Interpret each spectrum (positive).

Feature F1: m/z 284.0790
89.0598 100 C4H9O2+
122.0271 78 C3H8NO2S+
146.0272 62 C5H8NO2S+
133.0860 48 C6H13O3+
100.0216 40 C4H6NS+
150.0776 38
191.0229 34
85.0286 34 C4H5O2+
239.1490 33
151.0821 31
118.0863 29 C5H12NO2+
284.0794 27 C9H18NO7S+ (precursor)
164.0379 21 C5H10NO3S+
248.0588 15 C9H14NO5S+ (2 H2O lost)
73.0288 15 C3H5O2+
72.0812 14 C4H10N+
163.0277 14 C8H5NO3+•
188.0380 14 C7H10NO3S+ (C2H8O4 lost)
Interpretation: Ion C9H18NO7S+, likely [M+H]+ of C9H17NO7S; structure open. Estimated probability 0.97. Elutes at 20 s.

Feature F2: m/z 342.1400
163.0755 100 C10H11O2+
105.0336 60 C7H5O+
97.0285 33 C5H5O2+
115.0391 27 C5H7O3+
85.0286 26 C4H5O2+
127.0391 21 C6H7O3+
175.0602 19 C7H11O5+
145.0496 14 C6H9O4+
149.0124 14
249.0277 13
69.0339 11 C4H5O+
306.0635 9
157.0497 9 C7H9O4+
73.0288 9 C3H5O2+
191.0229 8
207.0179 7
87.0441 7 C4H7O2+
118.0863 6
Interpretation: Ion C12H24NO10+, likely [M+NH4]+ of C12H20O10; structure open. Estimated probability 0.93. Elutes at 21 s.

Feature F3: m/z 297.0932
106.9985 100 C3H7S2+
180.0149 71 C5H10NO2S2+
148.0428 46 C5H10NO2S+
297.0923 20 C10H21N2O4S2+ (precursor)
102.0373 13 C4H8NS+
166.0725 13
87.0442 11
150.0585 10 C5H12NO2S+
131.0162 9 C5H7O2S+
191.0227 6
243.0865 5
73.0109 5
181.0176 4
58.0657 4
163.0282 3
115.0632 3
116.0708 3 C5H10NO2+
97.0285 3
Interpretation: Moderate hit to Penicillamine disulfide, CC(C)(SSC(C)(C)C(N)C(=O)O)C(N)C(=O)O; C10H20N2O4S2 as [M+H]+. The formula is firmer than the structure. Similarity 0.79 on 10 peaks. Elutes at 22 s.

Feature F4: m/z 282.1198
150.0776 100 C6H8N5+
112.0507 39 C4H6N3O+
191.0228 33 C9H5NO4+•
114.0663 25 C4H8N3O+
89.0599 24 C4H9O2+
74.0716 14
163.0279 13
133.0860 13 C6H13O3+
209.0469 9
151.0820 6
164.9848 6
87.0443 5 C4H7O2+
132.1020 5
145.0171 3
136.0756 3
177.1122 3
86.0966 3
181.0378 3
Interpretation: Ion formula C11H16N5O4+; adduct and structure open. Likely class: Purine nucleosides. Estimated probability 1.00. Elutes at 22 s.

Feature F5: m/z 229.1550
229.1549 100 C11H21N2O3+ (precursor)
100.0758 38 C5H10NO+
70.0655 21 C4H8N+
142.0864 13 C7H12NO2+ (C4H9NO lost)
209.0602 9
114.0914 4 C6H12NO+
132.0656 3 C5H10NO3+ (C6H11N lost)
184.1082 3
199.0082 3
60.0813 3 C3H10N+
114.0664 3
154.9819 3
210.1251 2
124.0759 2 C7H10NO+
213.1598 2
58.0656 2 C3H8N+
97.0649 2 C6H9O+
135.0236 2
Interpretation: Ion formula C11H21N2O3+; adduct and structure open. Estimated probability 0.97. Elutes at 22 s.
Ranked candidates: Tmap, CC(C(=O)N1CCCC1C(=O)[O-])[N+](C)(C)C as [M]+: 0.23; C[N+](C)(C)CCC(=O)N1CCCC1C(=O)O as [M]+ (in silico): 0.03; not listed: 0.74

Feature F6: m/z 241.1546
241.1548 100 C12H21N2O3+ (precursor)
75.0444 19 C3H7O2+
150.0550 14
57.0340 12 C3H5O+
131.0703 10 C6H11O3+
196.0967 7 C10H14NO3+ (C2H7N lost)
114.0663 5
149.0811 5
223.0698 4
89.0598 4
87.0442 4 C4H7O2+
195.1232 3
73.0287 3 C3H5O2+
168.0656 2 C8H10NO3+ (C4H11N lost)
223.1187 2
58.0656 2 C3H8N+
93.0547 2 C3H9O3+
121.0650 2 C8H9O+
Interpretation: Ion formula C12H21N2O3+; adduct and structure open. Estimated probability 0.97. Elutes at 22 s.

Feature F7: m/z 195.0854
195.0855 100 C6H12N4NaO2+ (precursor)
83.0218 55
89.0599 20 C4H9O2+
92.0472 14 C4H7NNa+
149.0123 8
151.0616 6
133.0860 4
152.0799 4 C5H11N3NaO+ (HNCO lost)
73.0288 4 C3H5O2+
177.0072 4
87.0442 3 C4H7O2+
131.0017 3
150.0914 3
135.0441 2
110.0601 2
151.0964 2
178.0599 2
178.0861 2
Interpretation: Ion C6H12N4NaO2+, likely [M+Na]+ of C6H12N4O2; structure open. Estimated probability 0.94. Elutes at 25 s.
Ranked candidates for C6H12N4O2 [M+Na]+: 1-(carbamoylamino)but-1-enylurea, CCC=C(NC(N)=O)NC(N)=O: 0.15; NC(=O)NC1CCCN1C(N)=O (in silico): 0.13; Crotonylidene diurea, CC1CC(NC(N)=O)NC(=O)N1: 0.05; [1-(carbamoylamino)cyclobutyl]urea, NC(=O)NC1(NC(N)=O)CCC1: 0.05; not listed: 0.62

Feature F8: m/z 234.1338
188.1282 100 C9H18NO3+ (CH2O2 lost)
128.0529 32
86.0966 28 C5H12N+
174.0585 28
128.1071 27 C7H14NO+
132.1020 24 C6H14NO2+
234.1338 24 C10H20NO5+ (precursor)
207.0540 19
174.1125 16 C8H16NO3+ (C2H4O2 lost)
191.0849 13
189.1318 10
163.0279 10
198.1125 9 C10H16NO3+ (2 H2O lost)
189.0438 9
100.0394 8 C4H6NO2+
160.0429 8
170.1176 7 C9H16NO2+ (CH2O2 + H2O lost)
149.0123 7
Interpretation: Ion C10H20NO5+, likely [M+H]+ of C10H19NO5; structure open. Likely class: Carboxylic acids and derivatives. Estimated probability 0.97. Elutes at 25 s.
Ranked candidates for C10H19NO5 [M+H]+: CC(C)CC(NCC(O)CC(=O)O)C(=O)O (in silico): 0.11; CC(C)CC(NC(=O)CC(O)CO)C(=O)O (in silico): 0.03; not listed: 0.86

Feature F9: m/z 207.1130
147.0805 100 C10H11O+ (CH4N2O lost)
106.0652 57 C7H8N+
117.0699 30 C9H9+ (C2H6N2O2 lost)
102.0550 18 C4H8NO2+
130.0652 15 C9H8N+ (C2H7NO2 lost)
148.0841 12
142.1227 11
190.0862 11 C11H12NO2+ (NH3 lost)
128.1070 11
86.0966 10 C5H12N+
154.0533 9
72.0447 9 C3H6NO+
74.0603 9 C3H8NO+
119.0856 7 C9H11+ (C2H4N2O2 lost)
188.1283 6
55.0184 6 C3H3O+
207.1130 6 C11H15N2O2+ (precursor)
107.0685 4
Interpretation: Ion formula C11H15N2O2+; adduct and structure open. Estimated probability 0.97. Elutes at 28 s.

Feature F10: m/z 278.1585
260.1491 100 C12H22NO5+ (H2O lost)
88.0395 43 C3H6NO2+
149.0233 40 C8H5O3+
214.1437 31 C11H20NO3+ (CH2O2 + H2O lost)
86.0966 25 C5H12N+
130.0500 25 C5H8NO3+
132.1021 21 C6H14NO2+
242.1394 17 C12H20NO4+ (2 H2O lost)
160.0432 17
261.1524 16
144.1019 15 C7H14NO2+
162.0224 14
232.1544 11 C11H22NO4+ (CH2O2 lost)
123.0441 11 C7H7O2+
99.0442 11 C5H7O2+
164.9847 11
129.0549 10 C6H9O3+
85.0285 10 C4H5O2+
Interpretation: Ion C12H24NO6+, likely [M+H]+ of C12H23NO6; structure open. Likely class: Carboxylic acids and derivatives. Estimated probability 0.98. Elutes at 32 s.

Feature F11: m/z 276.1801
215.0894 100
85.0286 46 C4H5O2+
276.1805 45 C13H26NO5+ (precursor)
115.0755 42 C6H11O2+
235.1684 14
216.0930 12
97.0649 8 C6H9O+
69.0704 8 C5H9+
60.0815 7 C3H10N+
164.9849 7
128.1073 7 C7H14NO+
230.1387 5 C11H20NO4+ (C2H6O lost)
149.0121 4
160.0432 4
144.1018 3
139.0751 3
248.9369 3
131.0018 3
Interpretation: acylcarnitine; CAR 6:0;O; C13H25NO5; [M+H]+. The places of the oxygens and of any double bond are not determined. Elutes at 34 s.

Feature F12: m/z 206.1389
76.0760 100 C3H10NO+
206.1389 70 C9H20NO4+ (precursor)
188.1282 33 C9H18NO3+ (H2O lost)
102.0550 25 C4H8NO2+ from *C(=O)NCCCO
170.1177 16 C9H16NO2+ (2 H2O lost)
58.0657 12 C3H8N+
74.0240 10 C2H4NO2+
103.0754 6 C5H11O2+ from *C(O)C(C)(C)CO
85.0650 5 C5H9O+
95.0493 4 C6H7O+
189.1317 4
69.0703 4 C5H9+
77.0792 3
113.0597 2 C6H9O2+ (C3H11NO2 lost)
59.0496 2 C3H7O+
97.0649 2
Interpretation: C9H19NO4, seen as [M+H]+. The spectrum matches Dexpanthenol, CC(C)(CO)C(O)C(=O)NCCCO (MSI level 2). Elutes at 39 s.

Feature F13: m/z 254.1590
87.0442 100 C4H7O2+
195.0629 24
209.1029 16 C8H17O6+ (C2H7N lost)
131.0701 13 C6H11O3+
230.9949 13
163.0964 10 C7H15O4+ (C3H9NO2 lost)
165.0895 10
71.0860 10 C5H11+
69.0703 9 C5H9+
195.0425 8
219.1237 8 C10H19O5+ (H2O + NH3 lost)
57.0704 8 C4H9+
95.0854 8 C7H11+
103.0391 5 C4H7O3+
81.0701 5 C6H9+
59.0496 5 C3H7O+
95.0492 4 C6H7O+
67.0545 4 C5H7+
Interpretation: Ion C10H24NO6+, likely [M+NH4]+ of C10H20O6; structure open. Estimated probability 0.93. Elutes at 40 s.

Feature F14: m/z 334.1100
202.0700 100 C7H9N5NaO+
334.1124 36 C12H17N5NaO5+ (precursor)
149.0600 25 C9H9O2+
150.0632 23
203.0730 10
140.0683 4 C5H11NNaO2+
Interpretation: Ion C12H17N5NaO5+, likely [M+Na]+ of C12H17N5O5; structure open. Likely class: Purine nucleosides. Estimated probability 0.92. Elutes at 40 s.
Ranked candidates for C12H17N5O5 [M+Na]+: N2,N2-Dimethylguanosine, CN(C)c1nc2c(ncn2C2OC(CO)C(O)C2O)c(=O)[nH]1: 0.30; CCNc1nc2c(ncn2C2OC(CO)C(O)C2O)c(=O)[nH]1: 0.04; not listed: 0.66

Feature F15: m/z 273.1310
273.1305 100 C11H22NaO6+ (precursor)
115.0366 44 C3H8NaO3+
87.0443 19 C4H7O2+
140.0687 14
231.0315 8
247.0269 7
180.9996 7
113.0596 7 C6H9O2+
181.0833 7 C8H14NaO3+ (C3H8O3 lost)
85.0285 5 C4H5O2+
229.0171 3
215.0545 3
255.1209 2 C11H20NaO5+ (H2O lost)
219.1224 2 C10H19O5+ (CH3NaO lost)
153.0052 2
95.0495 2 C6H7O+
99.0439 2 C5H7O2+
255.0453 2
Interpretation: Ion formula C11H22NaO6+; adduct and structure open. Estimated probability 0.94. Elutes at 44 s.

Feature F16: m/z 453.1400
139.0390 100 C7H7O3+
123.0442 55 C7H7O2+
291.0868 33 C15H15O6+
165.0546 28 C9H9O3+
140.0683 13
147.0444 12 C9H7O2+
140.0423 4
292.0893 3
229.7633 2
163.0388 2
Interpretation: Ion C21H25O11+, likely [M+H]+ of C21H24O11; structure open. Likely class: Flavonoids. Estimated probability 0.98. Elutes at 53 s.
Ranked candidates for C21H24O11 [M+H]+: Catechin 7-O-glucopyranoside, OCC1OC(Oc2cc(O)c3c(c2)OC(c2ccc(O)c(O)c2)C(O)C3)C(O)C(O)C1O: 0.50; Catechin-5-O-glucoside, OCC1OC(Oc2cc(O)cc3c2CC(O)C(c2ccc(O)c(O)c2)O3)C(O)C(O)C1O: 0.17; Catechin 4'-O-glucopyranoside, OCC1OC(Oc2ccc(C3Oc4cc(O)cc(O)c4CC3O)cc2O)C(O)C(O)C1O: 0.07; Catechin 3'-glucoside, OCC1OC(Oc2cc(C3Oc4cc(O)cc(O)c4CC3O)ccc2O)C(O)C(O)C1O: 0.05; not listed: 0.21

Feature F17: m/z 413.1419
413.1420 100 C17H26NaO10+ (precursor)
251.0887 15 C11H16NaO5+
250.0814 9 C11H15NaO5+•
189.0523 4 C9H10NaO3+
140.0682 4
185.0426 3 C6H10NaO5+
252.0930 2
Interpretation: Ion C17H26NaO10+, likely [M+Na]+ of C17H26O10; structure open. Estimated probability 0.99. Elutes at 53 s.
Ranked candidates for C17H26O10 [M+Na]+: COc1cc(CC(O)CO)cc(OC)c1OC1OC(CO)C(O)C(O)C1O: 0.48; not listed: 0.52

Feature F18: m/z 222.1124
73.0287 100 C3H5O2+
222.1126 88 C12H16NO3+ (precursor)
186.0901 74
89.0599 58
99.0442 43 C5H7O2+
120.0808 40 C8H10N+
119.0491 37 C8H7O+
58.0656 36 C3H8N+
178.1226 33 C11H16NO+ (CO2 lost)
166.0868 30 C9H12NO2+ (C3H4O lost)
149.0122 29
133.0858 21
185.0820 18
204.0638 17
149.0235 14 C8H5O3+ (C4H11N lost)
105.0336 12 C7H5O+
91.0543 12 C7H7+
107.0855 11 C8H11+
Interpretation: Ion formula C12H16NO3+; adduct and structure open. Estimated probability 0.98. Elutes at 61 s.
Ranked candidates for C12H16NO3 [M]+: C[N+](C)(C)C(C(=O)O)C(=O)c1ccccc1 (in silico): 0.11; not listed: 0.89

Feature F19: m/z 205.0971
188.0706 100 C11H10NO2+ (NH3 lost)
146.0601 67 C9H8NO+ (C2H5NO lost)
189.0741 14
144.0809 10 C10H10N+ (CH3NO2 lost)
159.0918 7 C10H11N2+ (CH2O2 lost)
147.0636 7
118.0651 6 C8H8N+ (C3H5NO2 lost)
132.0808 4 C9H10N+ (C2H3NO2 lost)
170.0601 3 C11H8NO+ (H2O + NH3 lost)
Interpretation: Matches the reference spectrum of Tryptophan. Formula C11H12N2O2, ion [M+H]+, structure NC(Cc1c[nH]c2ccccc12)C(=O)O. The isomer O=C(O)CNCc1c[nH]c2ccccc12 fits about as well. Compound class: Indoles and derivatives. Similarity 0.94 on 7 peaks. Elutes at 64 s.

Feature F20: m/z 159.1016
97.0649 100 C6H9O+ (C2H6O2 lost)
141.0910 47 C8H13O2+ (H2O lost)
113.9637 13
81.0701 10 C6H9+ (C2H6O3 lost)
95.0856 8 C7H11+ (CH2O2 + H2O lost)
123.0804 7 C8H11O+ (2 H2O lost)
98.0682 7
114.0373 7
125.0026 5
99.0805 5 C6H11O+ (C2H4O2 lost)
128.9507 5
142.0945 4
131.9743 4
55.9349 4
106.9919 3
55.0183 3
72.9374 3
146.9613 2
Interpretation: Ion C8H15O3+, likely [M+H]+ of C8H14O3; structure open. Estimated probability 0.93. Elutes at 75 s.

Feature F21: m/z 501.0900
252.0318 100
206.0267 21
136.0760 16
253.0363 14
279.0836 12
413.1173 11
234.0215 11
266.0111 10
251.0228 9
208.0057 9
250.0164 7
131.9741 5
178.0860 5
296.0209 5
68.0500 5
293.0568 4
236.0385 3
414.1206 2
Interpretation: Unknown. Elutes at 77 s.

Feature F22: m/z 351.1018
160.0428 100 C6H10NO2S+
147.0919 22 C9H11N2+
114.0373 20 C5H8NS+
219.0770 18 C11H11N2O3+
106.0654 18 C7H8N+
351.1021 17 C16H19N2O5S+ (precursor)
307.1097 14 C15H19N2O3S+ (CO2 lost)
164.0707 12 C9H10NO2+
175.0869 11 C10H11N2O+
87.0264 9 C4H7S+
305.0946 8 C15H17N2O3S+ (CH2O2 lost)
189.0695 7
161.0458 7
262.0893 7 C14H16NO2S+ (C2H3NO3 lost)
227.1180 7 C14H15N2O+
333.0903 6 C16H17N2O4S+ (H2O lost)
290.0838 6 C15H16NO3S+ (CH3NO2 lost)
132.0808 3
Interpretation: Ion C16H19N2O5S+, likely [M+H]+ of C16H18N2O5S; structure open. Estimated probability 0.96. Elutes at 79 s.
Ranked candidates for C16H18N2O5S [M+H]+: CC1(C)SC2C(NC(=O)C(O)c3ccccc3)C(=O)N2C1C(=O)O: 0.10; not listed: 0.90

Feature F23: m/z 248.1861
167.1068 100 C10H15O2+ (C2H11NO2 lost)
85.0650 58 C5H9O+
124.0868 54
195.1021 53
185.1178 34 C10H17O3+ (C2H9NO lost)
125.0968 31 C8H13O+
107.0856 27 C8H11+
149.0963 23 C10H13O+ (C2H13NO3 lost)
155.0705 23
121.1012 21 C9H13+
137.0593 20
161.0962 19
95.0491 19 C6H7O+
153.0911 19 C9H13O2+ (C3H13NO2 lost)
141.0546 18
213.1123 15
129.0546 15 C6H9O3+
109.0649 15 C7H9O+
Interpretation: Ion C12H26NO4+, likely [M+NH4]+ of C12H22O4; structure open. Estimated probability 0.92. Elutes at 81 s.

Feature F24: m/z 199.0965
95.0493 100 C6H7O+
140.0468 95 C7H8O3+•
128.9509 85
181.0860 84 C10H13O3+ (H2O lost)
153.0912 49 C9H13O2+ (CH2O2 lost)
146.9615 45
135.0805 39 C9H11O+ (CH2O2 + H2O lost)
158.9615 38
99.0442 36 C5H7O2+
155.0704 35 C8H11O3+ (C2H4O lost)
163.0755 34 C10H11O2+ (2 H2O lost)
74.0967 31
139.0753 29 C8H11O2+ (C2H4O2 lost)
93.0700 26 C7H9+
123.0443 25 C7H7O2+ (C3H8O2 lost)
125.0026 24
199.0955 23 C10H15O4+ (precursor)
135.9455 23
Interpretation: Ion C10H15O4+, likely [M+H]+ of C10H14O4; structure open. Estimated probability 0.95. Elutes at 85 s.

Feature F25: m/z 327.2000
89.0598 100 C4H9O2+
133.0860 62 C6H13O3+
283.1749 25 C12H27O7+ (C2H4O lost)
177.1123 14 C8H17O4+
73.0287 11 C3H5O2+
87.0442 11 C4H7O2+
115.0755 11 C6H11O2+
175.0969 5 C8H15O4+
134.0893 3
103.0390 3
151.0969 2
98.9843 2
107.0704 2
90.0632 2
71.0495 2
106.0658 2
Interpretation: Ion formula C14H31O8+; adduct and structure open. Likely class: Organooxygen compounds. Estimated probability 1.00. Elutes at 85 s.

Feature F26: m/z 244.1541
85.0286 100 C4H5O2+
244.1543 37 C12H22NO4+ (precursor)
198.9891 28
185.0812 25 C9H13O4+ (C3H9N lost)
155.0705 23 C8H11O3+ (C4H11NO lost)
83.0493 19 C5H7O+
95.0493 14 C6H7O+
140.0472 12 C7H8O3+•
115.0367 11
109.0648 11 C7H9O+
181.0497 11
149.0967 8 C10H13O+ (C2H9NO3 lost)
99.0441 8 C5H7O2+
151.0754 8 C9H11O2+ (C3H11NO2 lost)
101.0600 8 C5H9O2+
95.0854 8 C7H11+
193.0498 6
207.0653 6
Interpretation: Lipid: CAR 5:1 (C12H21NO4, [M+H]+). Double-bond position and branching are not determined. Elutes at 85 s.

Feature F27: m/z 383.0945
185.0424 100 C6H10NaO5+
140.0683 83
383.0929 77 C15H20NaO10+ (precursor)
221.0425 52 C9H10NaO5+
225.1108 50
221.0783 24 C10H14NaO4+
220.0703 22 C10H13NaO4+•
267.9949 6
66.9724 4
57.9118 4
Interpretation: Ion C15H20NaO10+, likely [M+Na]+ of C15H20O10; structure open. Estimated probability 0.96. Elutes at 86 s.
Ranked candidates for C15H20O10 [M+Na]+: Benzoic acid + 1O, 2MeO, O-Hex, COc1cc(C(=O)OC2OC(CO)C(O)C(O)C2O)cc(OC)c1O: 0.10; Glucosyringic acid, COc1cc(C(=O)O)cc(OC)c1OC1OC(CO)C(O)C(O)C1O: 0.08; not listed: 0.82

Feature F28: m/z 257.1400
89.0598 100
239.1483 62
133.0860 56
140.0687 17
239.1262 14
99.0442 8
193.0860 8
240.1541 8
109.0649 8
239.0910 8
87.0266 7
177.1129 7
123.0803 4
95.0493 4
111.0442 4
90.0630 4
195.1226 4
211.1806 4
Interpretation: No confident match or formula. Elutes at 86 s.

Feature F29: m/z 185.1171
85.0650 100 C5H9O+
109.0649 74 C7H9O+ (C3H8O2 lost)
167.1068 73 C10H15O2+ (H2O lost)
107.0856 60 C8H11+ (C2H6O3 lost)
125.0962 49 C8H13O+ (C2H4O2 lost)
84.9599 37
149.0963 36 C10H13O+ (2 H2O lost)
121.1013 29 C9H13+ (CH2O2 + H2O lost)
131.0856 26 C10H11+ (3 H2O lost)
134.0319 22
81.0701 18 C6H9+
123.0804 18 C8H11O+ (C2H6O2 lost)
79.0545 17 C6H7+
95.0856 17 C7H11+ (C3H6O3 lost)
160.0429 16
114.0374 16
139.1120 15 C9H15O+ (CH2O2 lost)
97.1013 15 C7H13+ (C3H4O3 lost)
Interpretation: Ion formula C10H17O3+; adduct and structure open. Estimated probability 0.99. Elutes at 87 s.

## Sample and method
Organism or sample type: Homo sapiens
Mass spectrometer: Q Exactive
Study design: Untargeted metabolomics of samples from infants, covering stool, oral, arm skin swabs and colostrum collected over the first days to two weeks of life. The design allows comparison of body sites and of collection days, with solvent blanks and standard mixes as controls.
Time: day 4
Extract: ethanol-water (9:1)
Material: feces
Method: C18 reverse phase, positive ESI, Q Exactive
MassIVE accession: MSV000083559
